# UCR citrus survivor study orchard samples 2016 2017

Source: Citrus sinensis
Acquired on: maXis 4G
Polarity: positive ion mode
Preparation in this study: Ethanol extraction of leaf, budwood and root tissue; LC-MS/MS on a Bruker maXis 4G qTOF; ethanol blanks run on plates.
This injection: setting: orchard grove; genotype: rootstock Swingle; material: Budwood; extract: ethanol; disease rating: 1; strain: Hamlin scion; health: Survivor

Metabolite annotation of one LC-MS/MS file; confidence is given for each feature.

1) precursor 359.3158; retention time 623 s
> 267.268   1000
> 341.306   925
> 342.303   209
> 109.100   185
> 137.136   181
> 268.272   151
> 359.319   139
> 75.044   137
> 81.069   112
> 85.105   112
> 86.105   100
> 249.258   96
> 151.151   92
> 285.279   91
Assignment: Composition C21H43O4+; not identified further. Likely class: Glycerolipids. (p = 1.00).
Assigned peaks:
75.044: C3H7O2+
81.069: C6H9+
109.100: C8H13+
249.258: C18H33+
267.268: C18H35O+
285.279: C18H37O2+
341.306: C21H41O3+
359.319: precursor

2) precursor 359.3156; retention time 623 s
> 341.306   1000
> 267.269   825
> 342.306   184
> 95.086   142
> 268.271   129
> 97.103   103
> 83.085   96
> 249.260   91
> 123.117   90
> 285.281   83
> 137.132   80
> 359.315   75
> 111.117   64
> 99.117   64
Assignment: Composition C21H43O4+; not identified further. Likely class: Glycerolipids. (p = 1.00).
Assigned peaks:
83.085: C6H11+
95.086: C7H11+
99.117: C7H15+
111.117: C8H15+
123.117: C9H15+
137.132: C10H17+
267.269: C18H35O+
341.306: C21H41O3+
359.315: precursor

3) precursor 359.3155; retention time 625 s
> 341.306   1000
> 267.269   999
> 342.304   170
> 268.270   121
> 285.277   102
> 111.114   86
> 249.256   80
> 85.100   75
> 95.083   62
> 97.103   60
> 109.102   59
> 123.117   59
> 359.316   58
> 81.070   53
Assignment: Composition C21H43O4+; not identified further. Likely class: Glycerolipids. (p = 1.00).
Assigned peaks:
81.070: C6H9+
85.100: C6H13+
109.102: C8H13+
123.117: C9H15+
249.256: C18H33+
267.269: C18H35O+
285.277: C18H37O2+
341.306: C21H41O3+
359.316: precursor

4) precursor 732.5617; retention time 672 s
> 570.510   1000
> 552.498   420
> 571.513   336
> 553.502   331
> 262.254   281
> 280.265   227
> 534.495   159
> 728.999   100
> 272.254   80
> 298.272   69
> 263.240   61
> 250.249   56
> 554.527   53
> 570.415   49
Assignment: Likely formula C40H77NO10 ([M+H]+, ion C40H78NO10+). Likely class: Sphingolipids. (p = 0.95).
Assigned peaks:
262.254: C18H32N+
280.265: C18H34NO+
298.272: C18H36NO2+
552.498: C34H66NO4+
553.502: C38H65O2+
554.527: C38H68NO+
570.510: C34H68NO5+

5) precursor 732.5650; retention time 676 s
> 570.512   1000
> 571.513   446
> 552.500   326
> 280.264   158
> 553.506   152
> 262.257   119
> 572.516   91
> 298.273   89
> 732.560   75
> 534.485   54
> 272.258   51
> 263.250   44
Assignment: Likely formula C40H77NO10 ([M+H]+, ion C40H78NO10+). Likely class: Sphingolipids. (p = 0.96).
Assigned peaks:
272.258: C16H34NO2+
280.264: C18H34NO+
298.273: C18H36NO2+
534.485: C34H64NO3+
552.500: C34H66NO4+
570.512: C34H68NO5+
732.560: precursor

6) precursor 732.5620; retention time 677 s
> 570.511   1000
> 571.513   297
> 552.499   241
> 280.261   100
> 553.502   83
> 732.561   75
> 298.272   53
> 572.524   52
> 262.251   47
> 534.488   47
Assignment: Likely formula C40H77NO10 ([M+H]+, ion C40H78NO10+). Likely class: Sphingolipids. (p = 0.95).
Assigned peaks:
262.251: C18H32N+
280.261: C18H34NO+
298.272: C18H36NO2+
534.488: C34H64NO3+
552.499: C34H66NO4+
570.511: C34H68NO5+
572.524: C34H70NO5+
732.561: precursor

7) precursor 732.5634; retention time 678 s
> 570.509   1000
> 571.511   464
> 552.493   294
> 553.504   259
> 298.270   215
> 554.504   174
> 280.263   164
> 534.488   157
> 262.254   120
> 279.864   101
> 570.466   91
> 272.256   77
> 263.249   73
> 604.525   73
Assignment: Likely formula C40H77NO10 ([M+H]+, ion C40H78NO10+). Likely class: Sphingolipids. (p = 0.91).
Assigned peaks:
262.254: C18H32N+
272.256: C16H34NO2+
280.263: C18H34NO+
534.488: C34H64NO3+
552.493: C34H66NO4+
570.509: C34H68NO5+
604.525: C38H70NO4+

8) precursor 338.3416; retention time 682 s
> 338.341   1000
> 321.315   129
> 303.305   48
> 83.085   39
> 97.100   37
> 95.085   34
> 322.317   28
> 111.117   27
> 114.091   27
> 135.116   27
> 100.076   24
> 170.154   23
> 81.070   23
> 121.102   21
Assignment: Lipid FA 22:1 amide (C22H43NO, [M+H]+), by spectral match. The chain is known only by its carbons and double bonds. Belongs to fatty acid amide.
Assigned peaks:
81.070: C6H9+
83.085: C6H11+
95.085: C7H11+
97.100: C7H13+
100.076: C5H10NO+
111.117: C8H15+
114.091: C6H12NO+
121.102: C9H13+
135.116: C10H15+
170.154: C10H20NO+
303.305: C22H39+
321.315: C22H41O+
338.341: precursor

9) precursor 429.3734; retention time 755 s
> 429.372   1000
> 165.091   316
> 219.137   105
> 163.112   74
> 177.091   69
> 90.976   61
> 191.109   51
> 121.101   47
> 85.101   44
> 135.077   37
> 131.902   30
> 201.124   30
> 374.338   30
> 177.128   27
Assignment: Composition C29H49O2+; not identified further. (p = 0.98).
Assigned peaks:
85.101: C6H13+
121.101: C9H13+
163.112: C11H15O+
165.091: C10H13O2+
177.091: C11H13O2+
177.128: C12H17O+
219.137: C14H19O2+
429.372: precursor

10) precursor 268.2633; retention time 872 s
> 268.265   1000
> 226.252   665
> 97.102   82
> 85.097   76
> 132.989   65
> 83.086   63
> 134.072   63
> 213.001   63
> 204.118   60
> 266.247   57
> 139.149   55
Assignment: Composition C17H34NO+; not identified further. (p = 0.97).
Assigned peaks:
83.086: C6H11+
97.102: C7H13+
139.149: C10H19+
226.252: C15H32N+
268.265: precursor
